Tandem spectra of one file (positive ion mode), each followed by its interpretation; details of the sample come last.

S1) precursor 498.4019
59.050(100) <C3H7O+>
115.112(15) <C7H15O+>
57.070(13) <C4H9+>
173.154(11) <C10H21O2+>
117.091(7) <C6H13O2+>
104.107(4)
184.073(3)
475.217(3)
208.802(2)
157.184(2)
168.944(2)
181.015(2)
141.020(2)
Assignment: C25H56NO8+; most likely C25H52O8 as [M+NH4]+. No structure assigned. It comes off at 6.3 min.
Ranked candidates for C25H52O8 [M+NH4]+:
25% CCCCOCC(C)OCC(C)OCC(C)OCC(C)OCC(C)OCC(C)OCC(C)O
7% CCCCOC(C)COC(C)COC(C)COC(C)COC(C)COC(C)COC(C)CO
68% other

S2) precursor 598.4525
57.034(100) <C3H5O+>
157.122(46) <C9H17O2+>
59.050(30) <C3H7O+>
99.081(21) <C6H11O+>
184.073(20) <C9H12O4+•>
115.076(10) <C6H11O2+>
81.070(6) <C6H9+>
216.749(5)
104.107(5)
89.068(4)
123.107(4)
Assignment: C30H64NO10+; most likely C30H60O10 as [M+NH4]+. No structure assigned. It comes off at 6.4 min.
Ranked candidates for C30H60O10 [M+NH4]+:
18% C=CCOCC(C)OCC(C)OCC(C)OCC(C)OCC(C)OCC(C)OCC(C)OCC(C)OCC(C)O (in silico)
5% C=CCOC(C)COC(C)COC(C)COC(C)COC(C)COC(C)COC(C)COC(C)COC(C)CO (in silico)
77% other

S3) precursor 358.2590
172.061(100) <C7H10NO4+>
102.055(75) <C4H8NO2+>
158.118(46) <C8H16NO2+>
228.124(35) <C11H18NO4+>
100.039(29) <C4H6NO2+>
84.044(19) <C4H6NO+>
154.049(16) <C7H8NO3+>
55.018(15) <C3H3O+>
284.185(13) <C15H26NO4+ (C4H10O lost)>
218.139(12) <C10H20NO4+>
115.964(9)
73.029(7) <C3H5O2+>
214.180(5) <C12H24NO2+>
71.086(5) <C5H11+>
57.070(5) <C4H9+>
117.960(5)
156.102(4) <C8H14NO2+>
246.134(4)
330.262(3)
135.970(3)
126.055(3)
118.843(2)
Assignment: C19H36NO5+; most likely C19H35NO5 as [M+H]+. No structure assigned. It comes off at 6.8 min.

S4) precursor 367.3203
367.322(100) <C23H43O3+ precursor>
69.070(54) <C5H9+>
83.086(49) <C6H11+>
95.086(40) <C7H11+>
81.070(33) <C6H9+>
57.070(29) <C4H9+>
97.101(28) <C7H13+>
67.055(26) <C5H7+>
55.055(25) <C4H7+>
171.113(24)
57.034(22) <C3H5O+>
109.101(22) <C8H13+>
71.086(21) <C5H11+>
121.101(17) <C9H13+>
135.117(16) <C10H15+>
85.102(10) <C6H13+>
111.117(7) <C8H15+>
283.239(5)
182.040(5)
107.085(5) <C8H11+>
123.117(4) <C9H15+>
97.065(4) <C6H9O+>
Assignment: [M+H-H2O]+ of MG 20:1, C23H44O4. It comes off at 6.8 min.

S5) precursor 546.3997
104.107(100)
89.060(90)
133.086(43)
487.281(39)
71.086(35) <C5H11+>
85.101(22) <C6H13+>
121.065(20) <C8H9O+>
86.097(18)
247.206(17) <C17H27O+>
146.982(10)
291.231(9)
165.091(8) <C10H13O2+>
57.070(8) <C4H9+>
177.112(8)
341.305(6) <C21H41O3+>
413.786(5)
87.044(5) <C4H7O2+>
209.118(5) <C12H17O3+>
522.957(4)
238.874(4)
332.973(4)
Assignment: Ion formula C29H56NO8+; adduct and structure open. It comes off at 6.9 min.

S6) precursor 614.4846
59.050(100) <C3H7O+>
57.070(17) <C4H9+>
173.154(16) <C10H21O2+>
117.091(10) <C6H13O2+>
115.112(7) <C7H15O+>
203.097(4)
133.087(4) <C6H13O3+>
179.815(4)
99.045(4)
133.101(4)
Assignment: C31H68NO10+; most likely C31H64O10 as [M+NH4]+. No structure assigned. It comes off at 7.0 min.
Ranked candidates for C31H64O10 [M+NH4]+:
46% CCCCOCC(C)OCC(C)OCC(C)OCC(C)OCC(C)OCC(C)OCC(C)OCC(C)OCC(C)O
9% CCCCOC(C)COC(C)COC(C)COC(C)COC(C)COC(C)COC(C)COC(C)COC(C)CO
45% other

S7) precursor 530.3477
133.101(100) <C10H13+>
149.096(23) <C10H13O+>
189.112(16) <C9H17O4+>
171.102(16) <C9H15O3+>
153.091(8) <C9H13O2+>
85.065(8) <C5H9O+>
111.080(6) <C7H11O+>
57.070(5) <C4H9+>
91.054(5) <C7H7+>
127.075(5) <C7H11O2+>
134.105(4)
85.029(2)
69.034(2)
81.070(2)
147.081(2)
129.091(2)
123.080(1)
337.200(1)
109.065(1)
69.070(1)
447.350(1)
79.054(1)
Assignment: Ion formula C31H48NO6+; adduct and structure open. It comes off at 7.4 min.

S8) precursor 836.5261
91.054(100) <C7H7+>
79.055(71) <C6H7+>
67.055(68) <C5H7+>
93.070(66) <C7H9+>
131.085(53) <C10H11+>
81.070(51) <C6H9+>
119.086(46) <C9H11+>
105.070(40) <C8H9+>
117.070(38) <C9H9+>
95.085(35) <C7H11+>
107.086(24) <C8H11+>
133.101(22) <C10H13+>
145.101(20) <C11H13+>
109.101(18) <C8H13+>
143.086(18) <C11H11+>
159.117(17) <C12H15+>
129.070(16) <C10H9+>
695.504(16) <C47H67O4+>
121.102(15) <C9H13+>
57.070(9) <C4H9+>
69.070(8) <C5H9+>
55.055(7) <C4H7+>
Assignment: Ion formula C49H75NO8P+; adduct and structure open. Likely class: Glycerophospholipids. It comes off at 9.2 min.

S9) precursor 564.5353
264.269(100) <C18H34N+>
282.279(32) <C18H36NO+>
310.310(23) <C20H40NO+>
252.269(21) <C17H34N+>
281.295(7)
265.272(7)
309.326(5)
299.305(5)
82.065(4) <C5H8N+>
81.070(4)
327.337(4)
56.050(3)
546.525(3)
95.086(3)
93.070(3)
97.101(1)
121.101(1)
60.045(1)
135.117(1)
69.070(1)
79.054(1)
300.287(1)
Assignment: Level 3: Cer 18:1;O2/18:1 | C36H69NO3 | [M+H]+. It comes off at 9.9 min.

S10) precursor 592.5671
264.269(100) <C18H34N+>
252.268(24) <C17H34N+>
282.280(19) <C18H36NO+>
265.273(8)
238.979(5)
443.051(5)
197.133(5) <C15H17+>
Assignment: Lipid: Cer 18:1;O2/20:1 (C38H73NO3, [M+H]+). Double-bond positions are not determined. It comes off at 10.4 min.

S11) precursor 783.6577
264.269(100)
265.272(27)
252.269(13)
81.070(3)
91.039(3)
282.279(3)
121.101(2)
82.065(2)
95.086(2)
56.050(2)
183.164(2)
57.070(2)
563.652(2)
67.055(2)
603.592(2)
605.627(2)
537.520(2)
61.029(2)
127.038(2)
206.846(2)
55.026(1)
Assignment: Unassigned. It comes off at 11.0 min.

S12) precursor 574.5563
290.285(100) <C20H36N+>
262.252(65) <C18H32N+>
264.268(39) <C18H34N+>
376.383(10)
447.977(9)
255.232(8) <C16H31O2+>
78.000(7)
52.002(5)
Assignment: Fragments are those of a ceramide. Mass fits Cer 38:2;O2, C38H73NO3, as [M+H-H2O]+. It comes off at 11.0 min.

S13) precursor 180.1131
180.113(100) <C9H14N3O+ precursor>
138.103(44) <C7H12N3+ (C2H2O lost)>
116.972(34)
139.098(22)
162.103(21) <C9H12N3+ (H2O lost)>
121.076(17) <C7H9N2+ (C2H5NO lost)>
97.076(16) <C5H9N2+ (C4H5NO lost)>
163.098(15)
140.068(14)
139.988(13)
163.086(11) <C9H11N2O+ (NH3 lost)>
122.071(11) <C6H8N3+ (C3H6O lost)>
139.086(11) <C7H11N2O+ (C2H3N lost)>
155.975(10)
164.082(10) <C8H10N3O+ (CH4 lost)>
137.107(10) <C8H13N2+ (HNCO lost)>
139.123(10)
56.050(10) <C3H6N+>
125.082(8)
136.087(8) <C7H10N3+ (C2H4O lost)>
135.091(7) <C8H11N2+ (CH3NO lost)>
59.061(7) <C2H7N2+>
Assignment: Ion formula C9H14N3O+; adduct and structure open. It comes off at 11.8 min.

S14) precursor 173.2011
100.112(100) <C6H14N+ (C4H11N lost)>
118.967(62)
86.097(47) <C5H12N+ (C5H13N lost)>
128.144(43) <C8H18N+ (C2H7N lost)>
173.201(26) <C10H25N2+ precursor>
58.066(26) <C3H8N+>
72.081(25) <C4H10N+>
149.960(16)
117.969(15)
141.983(14)
149.941(11)
150.957(8)
116.972(6)
131.930(5)
90.903(4)
100.024(4)
59.931(4)
101.115(3)
100.957(3)
140.986(3)
129.147(2)
131.965(1)
Assignment: Ion formula C10H25N2+; adduct and structure open. It comes off at 11.8 min.

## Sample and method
Source: Mus musculus
Mass spectrometer: Q Exactive
Preparation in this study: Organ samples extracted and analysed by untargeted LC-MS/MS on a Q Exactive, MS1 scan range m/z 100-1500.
Sample: sex: female
Project: ABX 3D Mouse Plates 22-28
Tags: 3DMouse
Repository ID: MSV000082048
